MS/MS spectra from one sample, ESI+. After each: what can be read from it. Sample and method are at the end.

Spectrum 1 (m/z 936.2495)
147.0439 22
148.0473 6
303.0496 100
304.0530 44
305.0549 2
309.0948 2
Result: No annotation. Observed at 4.7 min.

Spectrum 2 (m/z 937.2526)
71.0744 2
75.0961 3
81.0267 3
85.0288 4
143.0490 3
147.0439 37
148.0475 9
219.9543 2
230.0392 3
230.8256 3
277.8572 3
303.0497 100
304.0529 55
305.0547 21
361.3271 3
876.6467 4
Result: Unknown. Observed at 4.7 min.

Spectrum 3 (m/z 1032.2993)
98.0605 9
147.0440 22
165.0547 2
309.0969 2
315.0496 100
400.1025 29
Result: No confident match or formula. Observed at 4.8 min.

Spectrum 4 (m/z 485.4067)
66.0804 1
106.0522 1
128.1072 2 C7H14NO+
156.1383 18 C9H18NO+
171.1498 1 C9H19N2O+
199.1803 5 C11H23N2O+
225.1591 1 C12H21N2O2+
227.2117 8 C13H27N2O+
313.2491 3 C17H33N2O3+ (C9H20N2O lost)
336.2833 2
336.3177 2
353.3272 1 C20H41N4O+ (C6H12O3 lost)
371.3387 4 C20H43N4O2+ (C6H10O2 lost)
393.1131 1
467.3957 3 C26H51N4O3+ (H2O lost)
468.3789 19 C26H50N3O4+ (NH3 lost)
485.4063 100 precursor
Result: Likely formula C26H52N4O4 ([M+H]+, ion C26H53N4O4+). Class: Fatty Acyls. Observed at 4.8 min.

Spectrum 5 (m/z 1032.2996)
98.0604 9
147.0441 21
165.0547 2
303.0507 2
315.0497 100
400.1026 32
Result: No confident match or formula. Observed at 4.8 min.

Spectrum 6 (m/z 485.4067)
112.1125 1 C7H14N+
128.1071 5 C7H14NO+
156.1383 18 C9H18NO+
186.1488 1 C10H20NO2+
199.1805 6 C11H23N2O+
227.2114 11 C13H27N2O+
241.1905 1 C13H25N2O2+
295.0964 1
313.2488 1 C17H33N2O3+ (C9H20N2O lost)
330.2756 1 C17H36N3O3+ (C9H17NO lost)
336.2582 1
336.2927 1
353.3274 2 C20H41N4O+ (C6H12O3 lost)
371.3379 4 C20H43N4O2+ (C6H10O2 lost)
387.3313 1
467.3947 6 C26H51N4O3+ (H2O lost)
468.3790 16 C26H50N3O4+ (NH3 lost)
485.4062 100 precursor
Result: Likely formula C26H52N4O4 ([M+H]+, ion C26H53N4O4+). Class: Fatty Acyls. Observed at 4.8 min.

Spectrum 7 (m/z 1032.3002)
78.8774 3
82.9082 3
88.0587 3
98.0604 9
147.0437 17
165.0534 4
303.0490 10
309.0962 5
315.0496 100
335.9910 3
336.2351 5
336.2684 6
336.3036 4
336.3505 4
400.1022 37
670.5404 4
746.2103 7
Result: Not annotated. Observed at 4.8 min.

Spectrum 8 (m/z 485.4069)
112.1122 1
128.1070 5 C7H14NO+
156.1382 17 C9H18NO+
186.1487 1
199.1804 8 C11H23N2O+
227.2116 13 C13H27N2O+
241.1907 2 C13H25N2O2+
313.2487 1
330.2737 1
353.3276 2 C20H41N4O+ (C6H12O3 lost)
371.3379 6 C20H43N4O2+ (C6H10O2 lost)
387.3318 1 C20H43N4O3+ (C6H10O lost)
450.3684 1
467.3953 7 C26H51N4O3+ (H2O lost)
468.3792 17 C26H50N3O4+ (NH3 lost)
485.4058 100 precursor
Result: Likely formula C26H52N4O4 ([M+H]+, ion C26H53N4O4+). Class: Fatty Acyls. Observed at 4.8 min.

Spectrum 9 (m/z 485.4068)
112.1123 1
128.1070 5 C7H14NO+
156.1383 18 C9H18NO+
199.1805 7 C11H23N2O+
227.2116 13 C13H27N2O+
241.1908 1 C13H25N2O2+
313.2478 1
330.2744 1
353.3283 1 C20H41N4O+ (C6H12O3 lost)
371.3376 6 C20H43N4O2+ (C6H10O2 lost)
387.3330 1
450.3673 1
467.3954 8 C26H51N4O3+ (H2O lost)
468.3794 17 C26H50N3O4+ (NH3 lost)
485.4059 100 precursor
Result: Likely formula C26H52N4O4 ([M+H]+, ion C26H53N4O4+). Class: Fatty Acyls. Observed at 4.8 min.

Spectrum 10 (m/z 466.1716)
85.0289 5 C4H5O2+
97.0285 3
123.0436 3
145.0497 2
147.0439 2
153.0546 100 C8H9O3+
177.0549 5 C10H9O3+
287.0912 99 C16H15O5+ (C6H13NO5 lost)
303.0498 16 C15H11O7+ (C7H17NO3 lost)
304.0530 42
Result: Likely formula C22H24O10 ([M+NH4]+, ion C22H28NO10+). Class: Isoflavonoids. Observed at 4.8 min.

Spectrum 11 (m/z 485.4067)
112.1126 1
128.1070 5 C7H14NO+
156.1382 16 C9H18NO+
199.1805 8 C11H23N2O+
227.2116 12 C13H27N2O+
241.1905 1 C13H25N2O2+
313.2494 1 C17H33N2O3+ (C9H20N2O lost)
330.2748 1 C17H36N3O3+ (C9H17NO lost)
340.2946 1
353.3270 1 C20H41N4O+ (C6H12O3 lost)
371.3384 6 C20H43N4O2+ (C6H10O2 lost)
387.3333 1
450.3703 1 C26H48N3O3+ (H2O + NH3 lost)
467.3953 8 C26H51N4O3+ (H2O lost)
468.3792 16 C26H50N3O4+ (NH3 lost)
485.4058 100 precursor
Result: Likely formula C26H52N4O4 ([M+H]+, ion C26H53N4O4+). Class: Fatty Acyls. Observed at 4.9 min.

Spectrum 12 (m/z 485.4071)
85.0291 2 C4H5O2+
109.9268 2
119.1302 2
128.1071 4 C7H14NO+
156.1384 16 C9H18NO+
172.1330 2 C9H18NO2+
199.1800 6 C11H23N2O+
227.2117 9 C13H27N2O+
285.1106 2
303.0072 2
371.3384 4 C20H43N4O2+ (C6H10O2 lost)
441.0929 2
467.3937 5 C26H51N4O3+ (H2O lost)
468.3778 16 C26H50N3O4+ (NH3 lost)
485.4061 100 precursor
Result: Likely formula C26H52N4O4 ([M+H]+, ion C26H53N4O4+). Class: Fatty Acyls. Observed at 4.9 min.

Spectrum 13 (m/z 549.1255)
98.8703 5
109.0056 5
136.1425 5
235.8976 6
301.0707 11 C16H13O6+
303.0519 7
313.0716 41 C17H13O6+
325.0729 14
336.2411 6
336.2801 14
336.3167 13
339.0862 6 C19H15O6+
341.0659 13 C18H13O7+
343.0804 14 C18H15O7+
355.0807 10 C19H15O7+ (C6H10O7 lost)
367.0829 17 C20H15O7+ (C5H10O7 lost)
379.0797 7 C21H15O7+ (C4H10O7 lost)
385.0911 9 C20H17O8+ (C5H8O6 lost)
387.0686 6
397.0900 24
409.0930 22 C22H17O8+ (C3H8O6 lost)
427.1016 56 C22H19O9+ (C3H6O5 lost)
439.1055 7
445.1136 25 C22H21O10+ (C3H4O4 lost)
483.0904 22 C24H19O11+ (CH6O3 lost)
487.1260 8 C24H23O11+ (CH2O3 lost)
512.5365 6
531.1099 28
549.1235 100 precursor
Result: Likely formula C25H24O14 ([M+H]+, ion C25H25O14+). Class: Flavonoids. Observed at 4.9 min.

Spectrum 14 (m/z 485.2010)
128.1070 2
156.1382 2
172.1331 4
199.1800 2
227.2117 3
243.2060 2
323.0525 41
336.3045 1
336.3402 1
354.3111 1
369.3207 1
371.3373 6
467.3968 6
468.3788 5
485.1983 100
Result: No confident match or formula. Observed at 4.9 min.

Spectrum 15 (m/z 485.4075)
128.1071 3 C7H14NO+
156.1382 6 C9H18NO+
172.1330 3 C9H18NO2+
199.1804 5 C11H23N2O+
227.1899 1
227.2116 9 C13H27N2O+
241.1914 1 C13H25N2O2+
243.2069 1 C13H27N2O2+
297.2545 1 C17H33N2O2+ (C9H20N2O2 lost)
312.0973 1
323.0523 8
354.3106 1 C20H40N3O2+ (C6H13NO2 lost)
371.3376 12 C20H43N4O2+ (C6H10O2 lost)
387.3304 1
450.3702 1 C26H48N3O3+ (H2O + NH3 lost)
467.3957 10 C26H51N4O3+ (H2O lost)
468.3791 11 C26H50N3O4+ (NH3 lost)
471.1865 1
485.4056 100 precursor
Result: Likely formula C26H52N4O4 ([M+H]+, ion C26H53N4O4+). Class: Fatty Acyls. Observed at 4.9 min.

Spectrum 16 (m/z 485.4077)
112.1123 1 C7H14N+
128.1070 9 C7H14NO+
129.1386 1
156.1382 15 C9H18NO+
168.1387 1
172.1331 4 C9H18NO2+
199.1805 14 C11H23N2O+
227.2116 23 C13H27N2O+
241.1914 3 C13H25N2O2+
243.2063 2 C13H27N2O2+
273.2632 1
297.2527 1
323.0519 2
340.2963 1
353.3268 1 C20H41N4O+ (C6H12O3 lost)
354.3114 2 C20H40N3O2+ (C6H13NO2 lost)
369.3221 1
371.3378 17 C20H43N4O2+ (C6H10O2 lost)
387.3328 1 C20H43N4O3+ (C6H10O lost)
450.3692 1
467.3954 13 C26H51N4O3+ (H2O lost)
468.3793 18 C26H50N3O4+ (NH3 lost)
485.4060 100 precursor
Result: Likely formula C26H52N4O4 ([M+H]+, ion C26H53N4O4+). Class: Fatty Acyls. Observed at 4.9 min.

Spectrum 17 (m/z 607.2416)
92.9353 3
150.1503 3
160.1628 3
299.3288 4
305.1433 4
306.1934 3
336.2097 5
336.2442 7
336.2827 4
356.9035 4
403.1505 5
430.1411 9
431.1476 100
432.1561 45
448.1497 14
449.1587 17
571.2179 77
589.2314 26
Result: Unknown. Observed at 5.0 min.

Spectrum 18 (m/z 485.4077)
112.1121 1 C7H14N+
128.1071 9 C7H14NO+
156.1383 18 C9H18NO+
172.1335 2 C9H18NO2+
199.1804 15 C11H23N2O+
227.2115 26 C13H27N2O+
241.1901 3 C13H25N2O2+
243.2058 1
340.2968 1
353.3277 1 C20H41N4O+ (C6H12O3 lost)
371.3379 18 C20H43N4O2+ (C6H10O2 lost)
387.3314 1
450.3692 1 C26H48N3O3+ (H2O + NH3 lost)
467.3954 16 C26H51N4O3+ (H2O lost)
468.3794 19 C26H50N3O4+ (NH3 lost)
485.4058 100 precursor
Result: Likely formula C26H52N4O4 ([M+H]+, ion C26H53N4O4+). Class: Fatty Acyls. Observed at 5.0 min.

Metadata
Source: Lathyrus oleraceus
MS platform: Orbitrap Fusion
Run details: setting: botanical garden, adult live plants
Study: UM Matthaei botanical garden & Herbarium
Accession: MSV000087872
